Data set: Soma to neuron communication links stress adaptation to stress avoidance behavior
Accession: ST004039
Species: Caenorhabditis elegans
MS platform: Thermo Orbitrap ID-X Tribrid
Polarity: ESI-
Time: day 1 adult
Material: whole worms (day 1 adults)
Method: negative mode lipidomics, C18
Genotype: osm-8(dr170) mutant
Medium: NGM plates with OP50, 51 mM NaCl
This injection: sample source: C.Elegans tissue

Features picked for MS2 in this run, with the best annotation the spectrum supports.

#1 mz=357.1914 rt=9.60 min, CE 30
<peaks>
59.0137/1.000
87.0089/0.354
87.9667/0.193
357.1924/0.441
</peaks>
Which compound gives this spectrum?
Composition C18H29O7-; not identified further.
Peak assignments: 59.0137 C2H3O2-; 87.0089 C3H3O3-; 357.1924 C18H29O7- precursor

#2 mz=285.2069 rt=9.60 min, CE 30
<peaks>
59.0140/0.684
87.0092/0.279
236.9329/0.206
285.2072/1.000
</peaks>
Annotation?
Composition C16H29O4-; not identified further.
Peak assignments: 59.0140 C2H3O2-; 87.0092 C3H3O3-; 285.2072 C16H29O4- precursor

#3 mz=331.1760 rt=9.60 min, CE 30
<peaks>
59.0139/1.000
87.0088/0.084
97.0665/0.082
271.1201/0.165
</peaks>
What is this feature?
Composition C16H27O7-; not identified further.
Peak assignments: 59.0139 C2H3O2-; 87.0088 C3H3O3-; 97.0665 C6H9O-

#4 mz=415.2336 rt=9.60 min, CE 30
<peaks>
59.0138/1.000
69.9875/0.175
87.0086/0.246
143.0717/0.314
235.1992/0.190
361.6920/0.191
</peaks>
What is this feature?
Composition C21H35O8-; not identified further.
Peak assignments: 59.0138 C2H3O2-; 87.0086 C3H3O3-; 143.0717 C7H11O3-

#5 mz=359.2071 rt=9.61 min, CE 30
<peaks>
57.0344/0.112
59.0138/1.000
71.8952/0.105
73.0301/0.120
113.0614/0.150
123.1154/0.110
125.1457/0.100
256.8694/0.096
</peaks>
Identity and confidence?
Composition C18H31O7-; not identified further.
Peak assignments: 57.0344 C3H5O-; 59.0138 C2H3O2-; 73.0301 C3H5O2-; 113.0614 C6H9O2-

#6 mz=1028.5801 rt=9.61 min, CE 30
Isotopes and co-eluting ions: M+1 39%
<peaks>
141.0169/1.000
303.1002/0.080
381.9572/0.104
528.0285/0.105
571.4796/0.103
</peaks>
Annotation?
No confident match or formula.

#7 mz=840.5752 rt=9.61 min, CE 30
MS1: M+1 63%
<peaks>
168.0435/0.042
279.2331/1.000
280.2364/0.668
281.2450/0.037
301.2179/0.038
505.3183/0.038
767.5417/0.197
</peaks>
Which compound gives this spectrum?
Composition C46H83NO10P-; not identified further. Class: Glycerophospholipids.
Peak assignments: 168.0435 C4H11NO4P-; 279.2331 C18H31O2-

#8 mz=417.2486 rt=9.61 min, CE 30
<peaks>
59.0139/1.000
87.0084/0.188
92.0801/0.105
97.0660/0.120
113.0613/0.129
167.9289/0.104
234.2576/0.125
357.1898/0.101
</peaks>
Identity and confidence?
Composition C21H37O8-; not identified further.
Peak assignments: 59.0139 C2H3O2-; 87.0084 C3H3O3-; 97.0660 C6H9O-; 113.0613 C6H9O2-

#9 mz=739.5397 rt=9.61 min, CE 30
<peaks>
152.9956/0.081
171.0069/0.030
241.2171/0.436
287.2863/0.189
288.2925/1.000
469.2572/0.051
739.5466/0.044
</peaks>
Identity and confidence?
Not annotated.

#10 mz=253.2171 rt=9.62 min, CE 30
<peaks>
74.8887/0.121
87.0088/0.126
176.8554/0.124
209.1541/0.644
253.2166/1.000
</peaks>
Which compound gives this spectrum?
Composition C16H29O2-; not identified further. Possibly formed in the source.
Peak assignments: 209.1541 C13H21O2-; 253.2166 C16H29O2- precursor

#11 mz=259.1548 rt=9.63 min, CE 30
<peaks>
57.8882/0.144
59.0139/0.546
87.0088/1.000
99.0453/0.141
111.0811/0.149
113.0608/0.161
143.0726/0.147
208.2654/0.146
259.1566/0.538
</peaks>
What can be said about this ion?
Composition C13H23O5-; not identified further.
Peak assignments: 59.0139 C2H3O2-; 87.0088 C3H3O3-; 99.0453 C5H7O2-; 111.0811 C7H11O-; 113.0608 C6H9O2-; 259.1566 C13H23O5- precursor

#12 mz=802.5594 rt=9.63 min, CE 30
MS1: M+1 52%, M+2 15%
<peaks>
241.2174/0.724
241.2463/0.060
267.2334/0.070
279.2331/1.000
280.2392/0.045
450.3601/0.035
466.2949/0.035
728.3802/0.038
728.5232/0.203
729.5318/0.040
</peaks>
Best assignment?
Fragments are those of a phosphatidylcholine. Mass fits PC 15:0_18:2, C41H78NO8P, as [M+CH3COO]-.
Peak assignments: 241.2174 C15H29O2-; 267.2334 C17H31O2-; 279.2331 C18H31O2-; 728.5232 C40H75NO8P-

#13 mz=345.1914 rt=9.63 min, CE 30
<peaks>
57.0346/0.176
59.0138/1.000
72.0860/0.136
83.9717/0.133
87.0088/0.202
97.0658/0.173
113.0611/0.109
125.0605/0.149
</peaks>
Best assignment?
Composition C17H29O7-; not identified further.
Peak assignments: 57.0346 C3H5O-; 59.0138 C2H3O2-; 87.0088 C3H3O3-; 97.0658 C6H9O-; 113.0611 C6H9O2-; 125.0605 C7H9O2-

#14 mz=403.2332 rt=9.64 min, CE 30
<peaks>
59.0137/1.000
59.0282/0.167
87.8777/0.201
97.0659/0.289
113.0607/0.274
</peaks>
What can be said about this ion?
Composition C20H35O8-; not identified further.
Peak assignments: 59.0137 C2H3O2-; 97.0659 C6H9O-; 113.0607 C6H9O2-

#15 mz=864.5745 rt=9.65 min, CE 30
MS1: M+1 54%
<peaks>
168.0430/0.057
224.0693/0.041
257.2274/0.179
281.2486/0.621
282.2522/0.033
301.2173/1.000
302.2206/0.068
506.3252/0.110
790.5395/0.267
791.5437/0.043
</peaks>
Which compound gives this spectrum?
Level 3: PC 18:1_20:5 | C46H80NO8P | [M+CH3COO]-.
Peak assignments: 168.0430 C4H11NO4P-; 224.0693 C7H15NO5P-; 257.2274 C19H29-; 281.2486 C18H33O2-; 301.2173 C20H29O2-; 506.3252 C25H49NO7P-; 790.5395 C45H77NO8P-

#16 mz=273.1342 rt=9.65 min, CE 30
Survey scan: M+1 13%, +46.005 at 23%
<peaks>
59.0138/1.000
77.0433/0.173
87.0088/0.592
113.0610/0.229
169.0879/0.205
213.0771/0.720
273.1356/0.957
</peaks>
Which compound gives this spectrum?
Composition C13H21O6-; not identified further.
Peak assignments: 59.0138 C2H3O2-; 87.0088 C3H3O3-; 113.0610 C6H9O2-; 169.0879 C9H13O3-; 213.0771 C10H13O5-; 273.1356 C13H21O6- precursor

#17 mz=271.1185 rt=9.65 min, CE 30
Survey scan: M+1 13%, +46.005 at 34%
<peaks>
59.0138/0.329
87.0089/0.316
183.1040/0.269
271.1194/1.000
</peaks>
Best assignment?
Composition C13H19O6-; not identified further.
Peak assignments: 59.0138 C2H3O2-; 87.0089 C3H3O3-; 271.1194 C13H19O6- precursor

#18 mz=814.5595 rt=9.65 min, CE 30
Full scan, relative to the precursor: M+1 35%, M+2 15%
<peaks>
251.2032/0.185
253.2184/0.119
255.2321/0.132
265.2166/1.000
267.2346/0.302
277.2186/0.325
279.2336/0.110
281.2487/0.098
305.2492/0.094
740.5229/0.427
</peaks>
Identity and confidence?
phosphatidylcholine; PC 34:3; C42H78NO8P; [M+CH3COO]-.
Peak assignments: 255.2321 C16H31O2-; 265.2166 C17H29O2-; 279.2336 C18H31O2-; 281.2487 C18H33O2-; 305.2492 C20H33O2-; 740.5229 C41H75NO8P-

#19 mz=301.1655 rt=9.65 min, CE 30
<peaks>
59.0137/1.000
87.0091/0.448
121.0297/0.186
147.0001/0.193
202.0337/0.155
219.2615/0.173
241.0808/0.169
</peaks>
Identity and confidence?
Composition C15H25O6-; not identified further.
Peak assignments: 59.0137 C2H3O2-; 87.0091 C3H3O3-; 121.0297 C7H5O2-

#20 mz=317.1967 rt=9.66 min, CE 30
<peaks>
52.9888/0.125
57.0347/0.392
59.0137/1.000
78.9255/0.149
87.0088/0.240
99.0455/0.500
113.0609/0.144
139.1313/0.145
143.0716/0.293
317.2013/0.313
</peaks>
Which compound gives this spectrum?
Composition C16H29O6-; not identified further.
Peak assignments: 57.0347 C3H5O-; 59.0137 C2H3O2-; 87.0088 C3H3O3-; 99.0455 C5H7O2-; 113.0609 C6H9O2-; 143.0716 C7H11O3-

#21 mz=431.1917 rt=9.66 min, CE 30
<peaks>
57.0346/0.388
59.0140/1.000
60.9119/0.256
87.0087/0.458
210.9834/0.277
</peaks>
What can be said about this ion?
Composition C20H31O10-; not identified further.
Peak assignments: 57.0346 C3H5O-; 59.0140 C2H3O2-; 87.0087 C3H3O3-

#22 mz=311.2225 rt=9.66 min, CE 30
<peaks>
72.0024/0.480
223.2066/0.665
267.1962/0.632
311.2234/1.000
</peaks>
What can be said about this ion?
Composition C18H31O4-; not identified further.
Peak assignments: 223.2066 C15H27O-; 267.1962 C16H27O3-; 311.2234 C18H31O4- precursor

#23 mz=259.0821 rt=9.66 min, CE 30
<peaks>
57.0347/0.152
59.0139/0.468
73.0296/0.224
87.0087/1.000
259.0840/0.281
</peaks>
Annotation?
Composition C11H15O7-; not identified further.
Peak assignments: 57.0347 C3H5O-; 59.0139 C2H3O2-; 73.0296 C3H5O2-; 87.0087 C3H3O3-; 259.0840 C11H15O7- precursor

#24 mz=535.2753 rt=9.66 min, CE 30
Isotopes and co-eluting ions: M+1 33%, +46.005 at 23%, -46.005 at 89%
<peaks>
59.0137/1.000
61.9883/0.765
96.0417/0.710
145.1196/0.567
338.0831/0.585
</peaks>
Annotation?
Not annotated.

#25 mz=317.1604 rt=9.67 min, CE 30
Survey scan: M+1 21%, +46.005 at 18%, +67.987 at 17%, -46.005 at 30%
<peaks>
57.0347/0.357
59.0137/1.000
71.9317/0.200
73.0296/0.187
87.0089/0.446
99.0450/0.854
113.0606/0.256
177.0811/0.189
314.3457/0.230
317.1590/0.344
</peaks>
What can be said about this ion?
Composition C15H25O7-; not identified further.
Peak assignments: 57.0347 C3H5O-; 59.0137 C2H3O2-; 73.0296 C3H5O2-; 87.0089 C3H3O3-; 99.0450 C5H7O2-; 113.0606 C6H9O2-; 317.1590 C15H25O7- precursor

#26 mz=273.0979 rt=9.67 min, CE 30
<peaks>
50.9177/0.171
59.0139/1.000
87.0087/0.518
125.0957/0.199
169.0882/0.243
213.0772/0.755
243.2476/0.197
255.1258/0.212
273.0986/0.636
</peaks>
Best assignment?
Composition C12H17O7-; not identified further.
Peak assignments: 59.0139 C2H3O2-; 87.0087 C3H3O3-; 213.0772 C10H13O5-; 273.0986 C12H17O7- precursor

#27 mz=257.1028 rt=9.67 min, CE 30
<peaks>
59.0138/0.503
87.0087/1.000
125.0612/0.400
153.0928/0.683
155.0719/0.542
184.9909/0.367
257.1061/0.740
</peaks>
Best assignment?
Composition C12H17O6-; not identified further.
Peak assignments: 59.0138 C2H3O2-; 87.0087 C3H3O3-; 125.0612 C7H9O2-; 153.0928 C9H13O2-; 155.0719 C8H11O3-; 257.1061 C12H17O6- precursor

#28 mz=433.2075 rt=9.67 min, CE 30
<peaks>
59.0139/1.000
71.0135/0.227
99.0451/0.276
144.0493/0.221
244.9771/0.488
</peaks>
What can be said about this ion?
Composition C20H33O10-; not identified further.
Peak assignments: 59.0139 C2H3O2-; 71.0135 C3H3O2-; 99.0451 C5H7O2-

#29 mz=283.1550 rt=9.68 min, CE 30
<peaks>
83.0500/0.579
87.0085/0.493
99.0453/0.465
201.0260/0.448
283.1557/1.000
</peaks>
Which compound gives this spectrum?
Composition C15H23O5-; not identified further.
Peak assignments: 83.0500 C5H7O-; 87.0085 C3H3O3-; 99.0453 C5H7O2-; 283.1557 C15H23O5- precursor

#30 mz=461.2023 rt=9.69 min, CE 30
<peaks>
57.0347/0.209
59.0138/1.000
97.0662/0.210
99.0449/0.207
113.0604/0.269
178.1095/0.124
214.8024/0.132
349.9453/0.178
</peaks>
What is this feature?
Composition C21H33O11-; not identified further.
Peak assignments: 57.0347 C3H5O-; 59.0138 C2H3O2-; 97.0662 C6H9O-; 99.0449 C5H7O2-; 113.0604 C6H9O2-
